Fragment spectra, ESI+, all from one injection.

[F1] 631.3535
strong (>30%): 87.044 [C4H7O2+] 89.060 [C4H9O2+] 99.044 [C5H7O2+] 133.086
medium (5-30%): 69.034 [C4H5O+] 73.029 [C3H5O2+] 83.049 [C5H7O+] 111.044 [C6H7O2+] 125.060 [C7H9O2+] 155.070 [C8H11O3+] 173.081 [C8H13O4+] 177.112 [C8H17O4+]
weak (<5%): 131.070 [C6H11O3+] 137.060 [C8H9O2+]
Interpretation: Ion formula C28H55O15+; adduct and structure open. (p = 0.93). Eluted at 2.1 min.

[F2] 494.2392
strong (>30%): 89.060 [C4H9O2+] 133.086 279.138 297.148 [C19H21O3+ (loss of C6H15NO6)]
medium (5-30%): 73.029 [C3H5O2+] 80.055 81.070 [C6H9+] 85.029 [C4H5O2+] 87.044 [C4H7O2+] 99.081 [C6H11O+] 102.068 177.112 [C8H17O4+] 211.076 [C14H11O2+] 223.076 [C15H11O2+] 237.091 [C16H13O2+] 238.096 251.107 [C17H15O2+] 261.127 [C19H17O+] 280.141 298.152 301.095 447.347
Interpretation: Likely formula C25H32O9 ([M+NH4]+, ion C25H36NO9+). (p = 0.99). Eluted at 2.5 min.

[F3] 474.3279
strong (>30%): 89.060 [C4H9O2+] 133.086
medium (5-30%): 69.070 73.065 [C4H9O+] 87.044 [C4H7O2+] 87.081 [C5H11O+] 117.091 131.107 [C7H15O2+] 175.133 [C9H19O3+] 177.112 [C8H17O4+] 457.301 [C21H45O10+ (loss of NH3)]
weak (<5%): 90.063
Interpretation: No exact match. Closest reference: undecaethylene glycol, OCCOCCOCCOCCOCCOCCOCCOCCOCCOCCOCCO ([M+NH4]+ 520.3328), shifted by -46.0055 (-CH2O2). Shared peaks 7, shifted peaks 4. That gives C21H44O10 ([M+NH4]+). The scaffold is a hypothesis. Eluted at 2.5 min.

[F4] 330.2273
strong (>30%): 85.029 [C4H5O2+] 109.101 [C8H13+] 127.112 [C8H15O+] 149.133 [C11H17+ (loss of C6H15NO5)] 167.143 [C11H19O+ (loss of C6H13NO4)] 330.228 [C17H32NO5+ (precursor)]
medium (5-30%): 60.081 [C3H10N+] 67.055 [C5H7+] 71.049 [C4H7O+] 81.070 [C6H9+] 86.097 [C5H12N+] 93.070 [C7H9+] 95.086 [C7H11+] 107.086 [C8H11+] 121.101 [C9H13+] 125.060 [C7H9O2+] 125.096 [C8H13O+] 151.076 [C9H11O2+ (loss of C8H21NO3)] 160.133 [C8H18NO2+ (loss of C9H14O3)] 213.112 [C11H17O4+ (loss of C6H15NO)] 277.179 [C17H25O3+ (loss of 2 H2O + NH3)] 295.190 [C17H27O4+ (loss of H2O + NH3)]
Interpretation: CAR 10:1;O, C17H31NO5, [M+H]+; acylcarnitine by its class-specific fragments. Eluted at 2.5 min.

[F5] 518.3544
strong (>30%): 89.060 [C4H9O2+] 133.086
medium (5-30%): 69.070 [C5H9+] 73.065 [C4H9O+] 87.044 [C4H7O2+] 87.081 [C5H11O+] 117.091 [C6H13O2+] 131.107 [C7H15O2+] 175.133 [C9H19O3+] 177.112 [C8H17O4+]
Interpretation: Likely formula C23H48O11 ([M+NH4]+, ion C23H52NO11+). Likely class: Organooxygen compounds. (p = 0.99). Eluted at 2.5 min.
Structure candidates for C23H48O11 [M+NH4]+, most likely first: CCCOCCOCCOCCOCCOCCOCCOCCOCCOCCOCCO 0.22; CC(C)OCCOCCOCCOCCOCCOCCOCCOCCOCCOCCO 0.18; not listed 0.60

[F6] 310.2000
strong (>30%): 85.029 [C4H5O2+] 108.044 [C6H6NO+] 156.011 156.077 310.201 [C17H28NO4+ (precursor)]
medium (5-30%): 60.081 [C3H10N+] 81.070 [C6H9+] 92.050 [C6H6N+] 93.070 [C7H9+] 95.086 [C7H11+] 99.044 [C5H7O2+] 105.070 [C8H9+] 107.086 [C8H11+] 121.028 [C7H5O2+ (loss of C10H23NO2)] 121.101 [C9H13+ (loss of C8H15NO4)] 123.080 [C8H11O+ (loss of C9H17NO3)] 125.096 [C8H13O+ (loss of C9H15NO3)] 131.086 [C10H11+ (loss of C7H17NO4)] 149.096 [C10H13O+ (loss of C7H15NO3)] 218.023 245.103 251.128 [C14H19O4+ (loss of C3H9N)]
Interpretation: Level 3: CAR 10:3 | C17H27NO4 | [M+H]+. The chain is known only by its carbons and double bonds. Eluted at 2.5 min.

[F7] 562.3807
strong (>30%): 89.060 [C4H9O2+] 133.086
medium (5-30%): 69.070 [C5H9+] 73.065 [C4H9O+] 87.044 [C4H7O2+] 87.081 [C5H11O+] 117.091 [C6H13O2+] 131.107 [C7H15O2+] 175.133 [C9H19O3+] 177.112 [C8H17O4+]
Interpretation: Likely formula C25H52O12 ([M+NH4]+, ion C25H56NO12+). Likely class: Organooxygen compounds. (p = 0.99). Eluted at 2.6 min.
Structure candidates for C25H52O12 [M+NH4]+, most likely first: CCCOCCOCCOCCOCCOCCOCCOCCOCCOCCOCCOCCO 0.43; CC(C)OCCOCCOCCOCCOCCOCCOCCOCCOCCOCCOCCO 0.24; not listed 0.33

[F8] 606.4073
strong (>30%): 89.060 [C4H9O2+] 133.086
medium (5-30%): 69.070 [C5H9+] 73.065 [C4H9O+] 87.044 [C4H7O2+] 87.081 [C5H11O+] 117.091 [C6H13O2+] 131.107 [C7H15O2+] 175.133 [C9H19O3+] 177.112 [C8H17O4+]
Interpretation: Likely formula C27H56O13 ([M+NH4]+, ion C27H60NO13+). Likely class: Organooxygen compounds. (p = 0.99). Eluted at 2.6 min.
Structure candidates for C27H56O13 [M+NH4]+, most likely first: CCCOCCOCCOCCOCCOCCOCCOCCOCCOCCOCCOCCOCCO 0.28; CC(C)OCCOCCOCCOCCOCCOCCOCCOCCOCCOCCOCCOCCO 0.24; not listed 0.48

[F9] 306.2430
strong (>30%): 91.054 [C7H7+] 306.242 [C19H32NO2+ (precursor)]
medium (5-30%): 58.066 [C3H8N+] 214.180 [C12H24NO2+ (loss of C7H8)]
weak (<5%): 81.070 [C6H9+] 92.058 107.049 [C7H7O+ (loss of C12H25NO)] 107.086 [C8H11+ (loss of C11H21NO2)] 133.101 215.184
Interpretation: Likely formula C19H32NO2 ([M]+, ion C19H32NO2+). Likely class: Benzene and substituted derivatives. (p = 0.93). Eluted at 2.6 min.
Structure candidates for C19H32NO2 [M]+, most likely first: C[N+](C)(CCCCCCCCCC(=O)O)Cc1ccccc1 (in silico) 0.21; not listed 0.79

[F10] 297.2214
strong (>30%): 87.044 145.101 [C11H13+ (loss of C10H16O)] 147.117 [C11H15+ (loss of C10H14O)] 159.117 [C12H15+ (loss of C9H14O)] 279.211 [C21H27+ (loss of H2O)] 297.221 [C21H29O+ (precursor)]
medium (5-30%): 81.070 [C6H9+] 85.065 [C5H9O+] 93.070 [C7H9+] 95.086 [C7H11+] 99.044 105.070 [C8H9+ (loss of C13H20O)] 107.086 [C8H11+ (loss of C13H18O)] 121.101 [C9H13+ (loss of C12H16O)] 131.086 [C10H11+ (loss of C11H18O)] 133.065 [C9H9O+ (loss of C12H20)] 157.101 [C12H13+ (loss of C9H16O)] 171.117 [C13H15+ (loss of C8H14O)] 213.164 [C16H21+ (loss of C5H8O)] 223.149 [C17H19+ (loss of C4H10O)] 239.180 [C18H23+ (loss of C3H6O)] 253.195 [C19H25+ (loss of C2H4O)]
Interpretation: Ion formula C21H29O+; adduct and structure open. Likely class: Steroids and steroid derivatives. (p = 1.00). Eluted at 2.6 min.

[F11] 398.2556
strong (>30%): 85.029 [C4H5O2+] 232.118 [C10H18NO5+ (loss of C11H18O)] 398.254 [C21H36NO6+ (precursor)]
medium (5-30%): 57.070 [C4H9+] 60.081 [C3H10N+] 73.029 [C3H5O2+] 81.070 [C6H9+] 85.065 [C5H9O+] 89.060 91.054 [C7H7+] 93.070 [C7H9+] 95.049 [C6H7O+] 95.086 [C7H11+] 97.101 [C7H13+] 107.086 [C8H11+] 117.070 [C9H9+] 125.096 [C8H13O+] 133.086 144.102 [C7H14NO2+] 159.117 [C12H15+] 177.127 [C12H17O+] 233.121
Interpretation: CAR 14:3;O2, C21H35NO6, [M+H]+; acylcarnitine by its class-specific fragments. Only the carbons, unsaturation and extra oxygens of the chain are known. Eluted at 2.6 min.

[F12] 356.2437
strong (>30%): 135.117 [C10H15+] 153.128 [C10H17O+] 356.243 [C19H34NO5+ (precursor)]
medium (5-30%): 60.081 [C3H10N+] 67.055 [C5H7+] 69.070 [C5H9+] 71.050 [C4H7O+] 79.054 [C6H7+] 81.070 [C6H9+] 85.029 [C4H5O2+] 85.065 [C5H9O+] 93.070 [C7H9+] 95.086 [C7H11+] 97.065 [C6H9O+] 107.086 [C8H11+] 109.101 [C8H13+] 121.065 [C8H9O+] 135.081 [C9H11O+] 144.102 [C7H14NO2+] 219.138 237.148 [C14H21O3+ (loss of C5H13NO2)] 255.159 [C14H23O4+ (loss of C5H11NO)]
Interpretation: acylcarnitine; CAR 12:2;O; C19H33NO5; [M+H]+. Eluted at 2.8 min.

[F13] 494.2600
strong (>30%): 126.022 [C2H8NO3S+] 209.133 [C16H17+]
medium (5-30%): 81.070 [C6H9+] 85.065 [C5H9O+] 93.070 [C7H9+] 95.086 [C7H11+] 99.081 [C6H11O+] 107.086 [C8H11+] 109.101 [C8H13+] 119.086 [C9H11+] 131.086 [C10H11+] 133.101 145.101 [C11H13+] 157.101 [C12H13+] 159.117 [C12H15+] 173.096 [C12H13O+] 210.136 227.145 [C16H19O+] 333.221 [C24H29O+ (loss of C2H11NO5S)] 351.232 [C24H31O2+ (loss of C2H9NO4S)] 397.310 476.247 [C26H38NO5S+ (loss of H2O)]
Interpretation: Ion formula C26H40NO6S+; adduct and structure open. Likely class: Steroids and steroid derivatives. (p = 0.97). Eluted at 2.8 min.
Structure candidates, most likely first: CC(CCC(=O)NCCS(=O)(=O)O)C1CCC2C3C(O)CC4=CC(=O)CCC4(C)C3CC(O)C12C as [M+H-H2O]+ (in silico) 0.12; CC(CCC(=O)NCCS(=O)(=O)O)C1CCC2C3C=CC4=CC(=O)CCC4(C)C3CC(O)C12C as [M+H]+ (in silico) 0.09; not listed 0.79

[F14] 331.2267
strong (>30%): 144.138 149.060 [C9H9O2+ (loss of C12H22O)] 209.117 [C12H17O3+ (loss of C9H14)] 295.188
medium (5-30%): 69.034 [C4H5O+] 85.065 [C5H9O+] 95.086 [C7H11+] 109.101 [C8H13+] 121.101 [C9H13+] 125.060 [C7H9O2+] 127.112 [C8H15O+] 135.080 [C9H11O+ (loss of C12H20O2)] 163.112 [C11H15O+ (loss of C10H16O2)] 184.133 185.133 [C14H17+ (loss of C7H14O3)] 191.107 [C12H15O2+ (loss of C9H16O)] 202.144 210.121 277.180 [C17H25O3+ (loss of C4H6)] 296.192 313.216 [C21H29O2+ (loss of H2O)] 331.228 [C21H31O3+ (precursor)]
Interpretation: Likely formula C21H30O3 ([M+H]+, ion C21H31O3+). (p = 0.90). Eluted at 2.8 min.

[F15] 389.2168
strong (>30%): 85.029 [C4H5O2+] 89.060 [C4H9O2+] 219.138 237.149 [C14H21O3+ (loss of C5H12O5)] 255.159 [C14H23O4+ (loss of C5H10O4)]
medium (5-30%): 67.055 [C5H7+] 81.070 [C6H9+] 93.070 [C7H9+] 95.086 [C7H11+] 107.086 [C8H11+] 109.101 [C8H13+] 121.065 [C8H9O+] 131.086 [C10H11+] 133.086 135.081 [C9H11O+] 167.143 [C11H19O+] 173.133 [C13H17+] 191.143 [C13H19O+ (loss of C6H14O7)] 201.128 [C14H17O+ (loss of C5H16O7)] 209.154 [C13H21O2+ (loss of C6H12O6)] 256.163 353.248
Interpretation: Likely formula C19H32O8 ([M+H]+, ion C19H33O8+). (p = 0.96). Eluted at 2.8 min.

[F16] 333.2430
strong (>30%): 95.086 [C7H11+] 149.060 [C9H9O2+ (loss of C12H24O)] 255.211 [C19H27+ (loss of C2H6O3)] 297.221 [C21H29O+ (loss of 2 H2O)]
medium (5-30%): 81.070 [C6H9+] 85.065 [C5H9O+] 107.086 [C8H11+] 109.101 [C8H13+] 111.081 [C7H11O+] 121.101 [C9H13+] 145.101 [C11H13+ (loss of C10H20O3)] 147.117 [C11H15+ (loss of C10H18O3)] 150.063 159.117 [C12H15+ (loss of C9H18O3)] 161.133 [C12H17+ (loss of C9H16O3)] 173.132 [C13H17+ (loss of C8H16O3)] 219.175 [C15H23O+ (loss of C6H10O2)] 253.196 [C19H25+ (loss of C2H8O3)] 273.221 [C19H29O+ (loss of C2H4O2)] 279.210 [C21H27+ (loss of 3 H2O)] 298.224 315.232 [C21H31O2+ (loss of H2O)]
Interpretation: Ion formula C21H33O3+; adduct and structure open. Likely class: Steroids and steroid derivatives. (p = 1.00). Eluted at 2.9 min.

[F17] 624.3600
strong (>30%): 149.060 [C9H9O2+]
medium (5-30%): 89.060 [C4H9O2+] 105.034 [C7H5O+] 133.086 150.063 181.050 [C9H9O4+] 395.295 [C27H39O2+]
weak (<5%): 413.305 [C27H41O3+] 447.306
Interpretation: Likely formula C29H50O13 ([M+NH4]+, ion C29H54NO13+). (p = 0.93). Eluted at 2.9 min.
Structure candidates for C29H50O13 [M+NH4]+, most likely first: O=C(OCCOCCOCCOCCOCCOCCOCCOCCOCCOCCOCCO)c1ccccc1 (in silico) 0.21; not listed 0.79

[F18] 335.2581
strong (>30%): 253.196 [C19H25+ (loss of C2H10O3)] 281.226 [C21H29+ (loss of 3 H2O)] 299.236 [C21H31O+ (loss of 2 H2O)] 301.180
medium (5-30%): 81.070 [C6H9+] 85.065 [C5H9O+] 95.086 [C7H11+] 107.086 [C8H11+] 109.101 [C8H13+] 111.081 [C7H11O+] 121.101 [C9H13+] 133.101 135.117 [C10H15+] 145.101 [C11H13+ (loss of C10H22O3)] 147.117 [C11H15+ (loss of C10H20O3)] 159.117 [C12H15+ (loss of C9H20O3)] 161.133 [C12H17+ (loss of C9H18O3)] 171.117 [C13H15+ (loss of C8H20O3)] 255.211 [C19H27+ (loss of C2H8O3)] 257.226 [C19H29+ (loss of C2H6O3)] 282.230 300.240
Interpretation: Likely formula C21H34O3 ([M+H]+, ion C21H35O3+). Likely class: Steroids and steroid derivatives. (p = 0.85). Eluted at 2.9 min.
Structure candidates for C21H34O3 [M+H]+, most likely first: CC(=O)C1CCC2C3CC(O)C4CC(O)CCC4(C)C3CCC12C 0.17; 5alpha-pregnan-3alpha,11beta-diol-20-one, CC(=O)C1CCC2C3CCC4CC(O)CCC4(C)C3C(O)CC12C 0.15; CC(=O)C1(O)CCC2C3CCC4CC(O)CCC4(C)C3CCC21C 0.12; 3alpha,12alpha-Dihydroxy-5beta-pregnan-20-one, CC(=O)C1CCC2C3CCC4CC(O)CCC4(C)C3CC(O)C12C 0.09; CC(=O)C1CC(O)C2C3CCC4CCCCC4(C)C3CC(O)C12C 0.04; not listed 0.43

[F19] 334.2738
strong (>30%): 91.054 [C7H7+] 334.274 [C21H36NO2+ (precursor)]
medium (5-30%): 58.066 [C3H8N+] 242.212 [C14H28NO2+ (loss of C7H8)]
weak (<5%): 67.055 [C5H7+] 71.086 [C5H11+] 81.070 [C6H9+] 92.058 93.070 [C7H9+] 95.086 [C7H11+] 99.080 [C6H11O+] 109.101 [C8H13+] 119.086 [C9H11+] 149.060 [C9H9O2+ (loss of C12H27N)] 150.063 210.063 243.215
Interpretation: Likely formula C21H36NO2 ([M]+, ion C21H36NO2+). (p = 0.90). Eluted at 3.0 min.
Structure candidates for C21H36NO2 [M]+, most likely first: C[N+](C)(CCCCCCCCCCCC(=O)O)Cc1ccccc1 (in silico) 0.22; not listed 0.78

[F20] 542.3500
strong (>30%): 88.040 [C3H6NO2+] 138.022 [C3H8NO3S+]
medium (5-30%): 81.070 [C6H9+] 89.060 93.070 [C7H9+] 95.086 [C7H11+] 107.086 [C8H11+] 109.101 [C8H13+] 119.086 [C9H11+] 121.101 [C9H13+] 133.101 135.117 [C10H15+] 147.117 [C11H15+] 149.133 [C11H17+] 159.117 [C12H15+] 175.148 [C13H19+] 201.163 [C15H21+] 255.212 [C19H27+] 401.288 402.291 506.332 [C29H48NO4S+ (loss of 2 H2O)] 524.341 [C29H50NO5S+ (loss of H2O)]
Interpretation: Likely formula C29H51NO6S ([M+H]+, ion C29H52NO6S+). Likely class: Steroids and steroid derivatives. (p = 0.95). Eluted at 3.0 min.

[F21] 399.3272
strong (>30%): 143.107 [C8H15O2+]
medium (5-30%): 67.055 [C5H7+] 81.070 [C6H9+] 85.065 [C5H9O+] 89.060 93.070 [C7H9+] 95.086 [C7H11+] 107.086 [C8H11+] 109.101 [C8H13+] 121.101 [C9H13+] 125.096 [C8H13O+] 133.101 144.110 145.101 [C11H13+] 147.117 [C11H15+] 159.117 [C12H15+] 161.133 [C12H17+] 253.195 [C19H25+ (loss of C8H18O2)] 254.200 255.211 [C19H27+ (loss of C8H16O2)] 381.316 [C27H41O+ (loss of H2O)] 382.313
Interpretation: Ion formula C27H43O2+; adduct and structure open. Likely class: Steroids and steroid derivatives. (p = 1.00). Eluted at 3.0 min.

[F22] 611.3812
strong (>30%): 381.316 [C27H41O+] 382.319
medium (5-30%): 81.070 [C6H9+] 89.060 [C4H9O2+] 93.070 [C7H9+] 95.086 [C7H11+] 107.086 [C8H11+] 109.101 [C8H13+] 133.101 135.117 [C10H15+] 141.019 [C6H5O4+] 145.101 [C11H13+] 147.117 [C11H15+] 159.117 [C12H15+] 199.133 [C11H19O3+] 213.165 [C16H21+] 239.163 [C14H23O3+] 253.196 [C19H25+] 255.211 [C19H27+] 363.305 399.326 [C27H43O2+] 557.348 [C33H49O7+ (loss of 3 H2O)]
Interpretation: Ion formula C33H55O10+; adduct and structure open. Likely class: Steroids and steroid derivatives. (p = 0.93). Eluted at 3.1 min.

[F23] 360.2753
strong (>30%): 85.029 [C4H5O2+] 360.275 [C19H38NO5+ (precursor)]
medium (5-30%): 60.081 [C3H10N+] 81.070 [C6H9+] 95.086 [C7H11+] 103.039 [C4H7O3+] 107.086 [C8H11+] 125.096 [C8H13O+] 145.050 [C6H9O4+] 163.076 [C10H11O2+ (loss of C9H27NO3)]
weak (<5%): 83.086 [C6H11+] 86.032 93.070 [C7H9+] 99.044 [C5H7O2+] 105.034 [C7H5O+] 155.107 [C9H15O2+]
Interpretation: Lipid: CAR 12:0;O (C19H37NO5, [M+H]+). Eluted at 3.1 min.

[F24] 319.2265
strong (>30%): 71.086 [C5H11+] 91.054 [C7H7+] 226.217 301.216 [C20H29O2+ (loss of H2O)]
medium (5-30%): 58.066 67.055 [C5H7+] 69.070 [C5H9+] 81.070 [C6H9+] 93.070 [C7H9+] 95.086 [C7H11+] 99.081 [C6H11O+] 105.070 [C8H9+] 107.049 [C7H7O+] 107.086 [C8H11+] 117.070 [C9H9+] 119.086 [C9H11+] 131.086 [C10H11+ (loss of C10H20O3)] 143.086 [C11H11+ (loss of C9H20O3)] 145.101 [C11H13+ (loss of C9H18O3)] 169.101 [C13H13+ (loss of C7H18O3)] 283.207 [C20H27O+ (loss of 2 H2O)] 319.228 [C20H31O3+ (precursor)]
Interpretation: Ion formula C20H31O3+; adduct and structure open. (p = 1.00). Eluted at 3.1 min.

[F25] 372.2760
strong (>30%): 67.055 [C5H7+] 71.086 [C5H11+] 81.070 [C6H9+] 89.060 91.054 [C7H7+] 93.070 [C7H9+] 95.086 [C7H11+] 105.070 [C8H9+] 107.086 [C8H11+] 109.101 [C8H13+] 117.070 [C9H9+] 119.086 [C9H11+] 121.101 [C9H13+] 131.086 [C10H11+] 133.086 133.101 145.101 [C11H13+] 157.101 [C12H13+] 161.096 [C11H13O+] 173.133 [C13H17+ (loss of C7H21NO5)] 179.107 [C11H15O2+ (loss of C9H23NO3)] 301.216 [C20H29O2+ (loss of H9NO3)]
Interpretation: Likely formula C20H34O5 ([M+NH4]+, ion C20H38NO5+). (p = 0.92). Eluted at 3.2 min.

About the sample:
Organism: Homo sapiens
Mass spectrometer: Q Exactive
This injection: time: day 6; extract: ethanol-water (9:1); material: feces; method: C18 reverse phase, positive ESI, Q Exactive
Repository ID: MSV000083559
